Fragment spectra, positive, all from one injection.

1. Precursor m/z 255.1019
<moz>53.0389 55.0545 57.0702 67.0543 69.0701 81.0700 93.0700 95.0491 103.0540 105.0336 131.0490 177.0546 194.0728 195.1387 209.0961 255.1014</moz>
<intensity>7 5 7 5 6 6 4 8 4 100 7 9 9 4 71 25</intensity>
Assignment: Neutral formula C16H14O3 ([M+H]+); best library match Ketoprofen, SMILES CC(C(=O)O)c1cccc(C(=O)c2ccccc2)c1. Class: Benzenoids > Benzene and substituted derivatives. Retention 3.8 min.
Assigned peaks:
53.0389: C4H5+
93.0700: C7H9+
95.0491: C6H7O+
103.0540: C8H7+
105.0336: C7H5O+ benzoyl
131.0490: C9H7O+
177.0546: C10H9O3+
209.0961: C15H13O+
255.1014: C16H15O3+ precursor

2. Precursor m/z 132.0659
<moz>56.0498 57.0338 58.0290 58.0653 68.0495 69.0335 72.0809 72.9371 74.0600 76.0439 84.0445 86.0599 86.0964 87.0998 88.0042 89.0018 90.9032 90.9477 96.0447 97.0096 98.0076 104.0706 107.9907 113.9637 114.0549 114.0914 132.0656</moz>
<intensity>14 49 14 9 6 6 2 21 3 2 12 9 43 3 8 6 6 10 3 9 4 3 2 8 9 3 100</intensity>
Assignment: Ion formula C5H10NO3+; adduct and structure open. Possibly formed in the source. Retention 3.9 min.
Assigned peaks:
56.0498: C3H6N+
57.0338: C3H5O+
58.0290: C2H4NO+
58.0653: C3H8N+
68.0495: C4H6N+
69.0335: C4H5O+
74.0600: C3H8NO+
84.0445: C4H6NO+
86.0599: C4H8NO+
96.0447: C5H6NO+
104.0706: C4H10NO2+
114.0549: C5H8NO2+
132.0656: C5H10NO3+ precursor

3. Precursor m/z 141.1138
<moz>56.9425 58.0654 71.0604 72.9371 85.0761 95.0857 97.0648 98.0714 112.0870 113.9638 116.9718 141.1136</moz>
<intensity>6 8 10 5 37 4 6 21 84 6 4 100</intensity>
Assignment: Methenamine, C6H12N4, [M+H]+, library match (level 2). SMILES C1N2CN3CN1CN(C2)C3. Retention 3.8 min.
Assigned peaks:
58.0654: C3H8N+
71.0604: C3H7N2+
85.0761: C4H9N2+
98.0714: C4H8N3+
112.0870: C5H10N3+
141.1136: C6H13N4+ precursor

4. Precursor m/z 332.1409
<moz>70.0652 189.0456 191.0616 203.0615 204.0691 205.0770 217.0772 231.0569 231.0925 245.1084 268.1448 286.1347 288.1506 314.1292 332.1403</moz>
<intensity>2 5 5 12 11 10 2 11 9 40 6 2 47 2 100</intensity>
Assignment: C17H19FN3O3+; most likely C17H18FN3O3 as [M+H]+. No structure assigned. Class: Quinolines and derivatives. Retention 3.9 min.
Assigned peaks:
70.0652: C4H8N+
189.0456: C10H6FN2O+
191.0616: C10H8FN2O+
231.0569: C12H8FN2O2+
286.1347: C16H17FN3O+
288.1506: C16H19FN3O+
314.1292: C17H17FN3O2+
332.1403: C17H19FN3O3+ precursor

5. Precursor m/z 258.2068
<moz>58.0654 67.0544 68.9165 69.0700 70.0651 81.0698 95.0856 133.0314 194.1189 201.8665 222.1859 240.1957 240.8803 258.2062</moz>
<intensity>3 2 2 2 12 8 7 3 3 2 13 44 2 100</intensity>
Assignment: C14H28NO3+; most likely C14H27NO3 as [M+H]+. No structure assigned. Retention 3.8 min.
Assigned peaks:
58.0654: C3H8N+
67.0544: C5H7+
69.0700: C5H9+
70.0651: C4H8N+
81.0698: C6H9+
95.0856: C7H11+
222.1859: C14H24NO+
240.1957: C14H26NO2+
258.2062: C14H28NO3+ precursor
Structure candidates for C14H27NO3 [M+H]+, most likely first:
CC1NC(CCCCCCCC(=O)O)CCC1O: 0.46
not listed: 0.54

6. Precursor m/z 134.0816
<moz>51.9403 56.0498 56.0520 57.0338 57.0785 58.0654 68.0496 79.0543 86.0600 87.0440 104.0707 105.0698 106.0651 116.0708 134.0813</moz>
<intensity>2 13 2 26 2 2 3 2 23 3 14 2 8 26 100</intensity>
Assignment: C5H12NO3+; most likely C5H11NO3 as [M+H]+. No structure assigned. Retention 3.9 min.
Assigned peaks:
56.0498: C3H6N+
57.0338: C3H5O+
58.0654: C3H8N+
68.0496: C4H6N+
86.0600: C4H8NO+
87.0440: C4H7O2+
104.0707: C4H10NO2+
116.0708: C5H10NO2+
134.0813: C5H12NO3+ precursor
Structure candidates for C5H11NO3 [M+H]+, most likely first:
[4-(hydroxymethyl)-1,3-oxazolidin-4-yl]methanol, OCC1(CO)COCN1: 0.30
6-amino-1,3-dioxepan-5-ol, NC1COCOCC1O: 0.05
not listed: 0.65

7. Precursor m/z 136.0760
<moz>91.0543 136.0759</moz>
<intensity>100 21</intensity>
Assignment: Ion formula C8H10NO+; adduct and structure open. Retention 3.8 min.
Assigned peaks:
91.0543: C7H7+

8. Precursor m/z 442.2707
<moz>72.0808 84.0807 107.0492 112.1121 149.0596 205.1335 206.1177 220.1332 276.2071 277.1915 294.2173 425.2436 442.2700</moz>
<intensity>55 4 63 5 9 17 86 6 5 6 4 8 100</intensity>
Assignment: C25H36N3O4+; most likely C25H35N3O4 as [M+H]+. No structure assigned. Class: Phenols. Retention 3.9 min.
Assigned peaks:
72.0808: C4H10N+
84.0807: C5H10N+
107.0492: C7H7O+
112.1121: C7H14N+
149.0596: C9H9O2+
205.1335: C12H17N2O+
206.1177: C12H16NO2+
220.1332: C13H18NO2+
276.2071: C16H26N3O+
277.1915: C16H25N2O2+
294.2173: C16H28N3O2+
425.2436: C25H33N2O4+
442.2700: C25H36N3O4+ precursor
Structure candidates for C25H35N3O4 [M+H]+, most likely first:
NCCCCN(CCCNC(=O)CCc1ccc(O)cc1)C(=O)CCc1ccc(O)cc1 (in silico): 0.17
O=C(CCc1ccc(O)cc1)NCCCCNCCCNC(=O)CCc1ccc(O)cc1 (in silico): 0.03
not listed: 0.80

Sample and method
Organism: Mus musculus
Instrument: Q Exactive
This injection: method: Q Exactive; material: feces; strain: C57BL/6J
Data set: Hyperglycemic Gut Antibiotic Resilience
